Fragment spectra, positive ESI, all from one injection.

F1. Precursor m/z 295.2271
strong (>30%): 55.019 [C3H3O+] 55.055 [C4H7+] 67.055 [C5H7+] 69.071 [C5H9+] 79.055 [C6H7+] 81.070 [C6H9+] 83.086 [C6H11+] 93.070 [C7H9+] 95.086 [C7H11+] 107.086 [C8H11+] 109.101 [C8H13+] 111.081 [C7H11O+] 133.101 165.128 [C11H17O+]
-> C18H31O3+ fits the precursor and fragments; [M+H]+ of C18H30O3. Structure not assigned. Eluted at 4.9 min.

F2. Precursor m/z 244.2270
strong (>30%): 62.061 [C2H8NO+]
medium (5-30%): 57.071 [C4H9+] 71.086 [C5H11+] 85.102 95.086 [C7H11+] 109.101 [C8H13+] 227.200 [C14H27O2+ loss of NH3]
weak (<5%): 81.070 [C6H9+] 83.086 226.217 [C14H28NO+ loss of H2O]
-> [M+H]+ of N-lauroylethanolamine (C14H29NO2); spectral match. CCCCCCCCCCCC(=O)NCCO Shorthand NAE 12:0. Branching and double-bond position are not determined by this spectrum. Eluted at 5.1 min.

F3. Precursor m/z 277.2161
strong (>30%): 79.055 [C6H7+] 81.070 [C6H9+] 93.070 [C7H9+] 95.086 [C7H11+] 107.086 [C8H11+] 121.101 135.117
medium (5-30%): 55.055 [C4H7+] 67.055 [C5H7+] 69.071 [C5H9+] 109.101 [C8H13+] 119.086 [C9H11+] 133.101 149.132
-> Lipid FA 18:3;O (C18H30O3, [M+H-H2O]+), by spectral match. Only the carbons, unsaturation and extra oxygens of the chain are known. Eluted at 5.3 min.

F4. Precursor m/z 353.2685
strong (>30%): 67.055 [C5H7+] 79.055 [C6H7+] 81.070 [C6H9+] 93.070 [C7H9+] 95.086 [C7H11+] 107.086 [C8H11+] 109.101 [C8H13+] 121.101 135.117 149.132 261.221 [C18H29O+ loss of C3H8O3]
medium (5-30%): 63.998 131.086 [C10H11+] 145.101
-> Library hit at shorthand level: MG 18:3 | C21H36O4 | [M+H]+. The chain is known only by its carbons and double bonds. Eluted at 5.3 min.

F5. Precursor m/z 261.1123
strong (>30%): 243.102 [C15H15O3+ loss of H2O] 261.111 [precursor]
medium (5-30%): 197.096 [C14H13O+ loss of CH2O2 + H2O] 215.107 [C14H15O2+ loss of CH2O2] 225.091 [C15H13O2+ loss of 2 H2O] 228.078 244.105
weak (<5%): 69.034 226.094 233.117 [C14H17O3+ loss of CO]
-> Formula C15H16O4, ion [M+H]+. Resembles 8,9-epoxy-14-oxo-germacra-1,10E,4,5Z,7,11-trienolide (C=C1C(=O)OC2C=C(C)CCC=C(C=O)C3OC3C12) but not peak for peak; possibly an isomer. Eluted at 5.3 min.

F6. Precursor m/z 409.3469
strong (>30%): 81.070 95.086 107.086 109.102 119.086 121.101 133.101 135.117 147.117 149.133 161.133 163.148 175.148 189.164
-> Not annotated. Eluted at 5.4 min.

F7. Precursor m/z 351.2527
strong (>30%): 67.055 [C5H7+] 71.086 [C5H11+] 79.055 [C6H7+] 81.070 [C6H9+] 93.070 [C7H9+] 95.086 [C7H11+] 99.081 107.086 [C8H11+] 109.101 [C8H13+] 121.101 135.117 151.112 179.143
medium (5-30%): 69.070 [C5H9+]
-> Tentative: 10-Gingerol (C21H34O4, [M+H]+), C(=O)(CCc1ccc(O)c(OC)c1)CC(O)CCCCCCCCC, or a close isomer. The spectrum does not place double bonds or branches. Eluted at 5.5 min.

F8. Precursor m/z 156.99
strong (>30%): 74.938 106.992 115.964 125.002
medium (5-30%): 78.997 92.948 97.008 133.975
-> No confident match or formula. Eluted at 5.5 min.

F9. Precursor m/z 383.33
strong (>30%): 81.070 [C6H9+] 95.086 [C7H11+] 107.086 [C8H11+] 109.101 [C8H13+] 121.101 133.101 135.117 147.116 149.132 161.132 175.148 189.163 [C14H21+]
medium (5-30%): 93.070 [C7H9+] 119.085 [C9H11+]
-> Level 2: 24-oxocholesterol (LMST01010133) | C27H44O2 | [M+H-H2O]+ | CC(C)C(=O)CCC(C)C1CCC2C3CC=C4CC(O)CCC4(C)C3CCC12C Regioisomers cannot be ruled out by MS2. Eluted at 5.6 min.

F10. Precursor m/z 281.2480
strong (>30%): 55.055 [C4H7+] 57.071 [C4H9+] 67.055 [C5H7+] 69.071 [C5H9+] 81.070 [C6H9+] 83.086 [C6H11+] 95.086 [C7H11+] 97.102 [C7H13+] 109.102 [C8H13+] 121.101
medium (5-30%): 93.070 [C7H9+] 107.086 [C8H11+] 133.101 135.117
-> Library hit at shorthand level: FA 18:2 | C18H32O2 | [M+H]+. The chain is known only by its carbons and double bonds. Eluted at 5.8 min.

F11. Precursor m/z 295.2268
strong (>30%): 57.071 [C4H9+] 67.055 [C5H7+] 69.071 [C5H9+] 79.055 [C6H7+] 81.034 [C5H5O+] 81.070 [C6H9+] 83.086 [C6H11+] 93.070 [C7H9+] 95.050 [C6H7O+] 95.086 [C7H11+] 107.086 [C8H11+] 133.101 135.117 151.112 [C10H15O+]
-> [M+H]+ of FA 18:3;O, C18H30O3; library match, given at the level the spectrum supports. Eluted at 6.1 min.

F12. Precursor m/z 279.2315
strong (>30%): 55.019 67.055 [C5H7+] 69.070 [C5H9+] 81.070 [C6H9+] 83.086 [C6H11+] 93.070 [C7H9+] 95.086 [C7H11+] 107.086 [C8H11+] 109.101 [C8H13+] 121.101 135.117 153.127
medium (5-30%): 55.055 [C4H7+] 79.055 [C6H7+]
-> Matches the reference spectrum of FA 18:2;O: C18H32O3, ion [M+H-H2O]+. Eluted at 6.3 min.

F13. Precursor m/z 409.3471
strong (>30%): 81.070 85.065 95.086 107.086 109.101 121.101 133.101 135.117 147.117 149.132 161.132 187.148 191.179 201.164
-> Not annotated. Eluted at 6.5 min.

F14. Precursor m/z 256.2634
strong (>30%): 256.263 [precursor]
medium (5-30%): 57.071 [C4H9+] 88.076 [C4H10NO+] 102.092 [C5H12NO+]
weak (<5%): 69.070 [C5H9+] 71.086 [C5H11+] 74.061 [C3H8NO+] 83.086 [C6H11+] 85.102 [C6H13+] 95.086 [C7H11+] 97.102 [C7H13+] 100.076 [C5H10NO+] 116.107 [C6H14NO+] 130.123 [C7H16NO+]
-> Neutral formula C16H33NO ([M+H]+); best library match Palmitamide, SMILES CCCCCCCCCCCCCCCC(N)=O. Chain isomers are possible. Eluted at 7.1 min.

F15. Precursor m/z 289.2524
strong (>30%): 81.070 [C6H9+] 93.070 [C7H9+] 95.086 [C7H11+] 107.086 [C8H11+] 109.101 [C8H13+] 121.101 123.117 135.117 147.117 149.132 161.132 163.148 [C12H19+] 217.195 271.242 [C20H31+ loss of H2O]
-> FA 20:3, C20H34O2, [M+H-H2O]+ (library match). Eluted at 7.5 min.

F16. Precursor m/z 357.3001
strong (>30%): 57.071 [C4H9+] 67.055 [C5H7+] 69.070 [C5H9+] 81.070 [C6H9+] 83.086 [C6H11+] 93.070 [C7H9+] 95.086 [C7H11+] 97.102 [C7H13+] 107.086 [C8H11+] 109.101 [C8H13+] 121.101 135.117
medium (5-30%): 71.086 [C5H11+] 149.133
-> [M+H]+ of MG 18:1, C21H40O4; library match, given at the level the spectrum supports. The chain is known only by its carbons and double bonds. Eluted at 7.5 min.

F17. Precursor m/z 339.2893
strong (>30%): 55.055 [C4H7+] 57.034 [C3H5O+] 57.071 [C4H9+] 67.055 [C5H7+] 69.070 [C5H9+] 81.070 [C6H9+] 83.086 [C6H11+] 95.086 [C7H11+] 97.102 [C7H13+] 109.101 [C8H13+] 121.101
medium (5-30%): 93.070 [C7H9+] 107.086 [C8H11+] 135.117
-> [M+H-H2O]+ of MG 18:1, C21H40O4; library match, given at the level the spectrum supports. Eluted at 7.5 min.

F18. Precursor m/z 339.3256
strong (>30%): 55.055 [C4H7+] 57.071 [C4H9+] 69.070 [C5H9+] 71.086 [C5H11+] 81.070 [C6H9+] 83.086 [C6H11+] 85.102 [C6H13+] 95.086 [C7H11+] 97.102 [C7H13+] 107.086 [C8H11+] 121.101 135.117
medium (5-30%): 67.055 [C5H7+] 109.101 [C8H13+]
-> [M+H]+ of FA 22:1, C22H42O2; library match, given at the level the spectrum supports. Eluted at 7.6 min.

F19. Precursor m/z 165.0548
strong (>30%): 147.044 [C9H7O2+ loss of H2O]
medium (5-30%): 113.964 115.964 116.972 119.049 [C8H7O+ loss of CH2O2] 148.047
weak (<5%): 72.938
-> [M+H]+, C9H8O3, O=C(O)C=Cc1ccc(O)cc1, p-coumaric acid [level 2] Could also be 3-hydroxycinnamic acid (O=C(O)C=Cc1cccc(O)c1). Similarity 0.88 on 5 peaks. Eluted at 7.7 min.

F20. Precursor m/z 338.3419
strong (>30%): 55.055 [C4H7+] 57.071 [C4H9+] 69.071 [C5H9+] 71.086 [C5H11+] 81.070 [C6H9+] 83.086 [C6H11+] 95.086 [C7H11+] 97.102 [C7H13+] 111.117 [C8H15+] 121.101 135.117
medium (5-30%): 85.102 [C6H13+] 100.076 [C5H10NO+] 109.102 [C8H13+]
-> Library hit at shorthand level: FA 22:1 amide | C22H43NO | [M+H]+. Double-bond position and branching are not determined. Eluted at 8.4 min.

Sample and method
Species: Euphorbiaceae
MS platform: Q-Exactive Plus
Study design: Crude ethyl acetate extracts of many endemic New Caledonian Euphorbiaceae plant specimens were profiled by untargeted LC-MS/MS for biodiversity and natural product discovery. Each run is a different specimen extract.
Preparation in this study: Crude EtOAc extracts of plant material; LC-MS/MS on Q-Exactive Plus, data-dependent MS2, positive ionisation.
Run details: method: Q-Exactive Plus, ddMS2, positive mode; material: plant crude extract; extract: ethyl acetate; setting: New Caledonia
Project: New Caledonian Euphorbiaceae part2
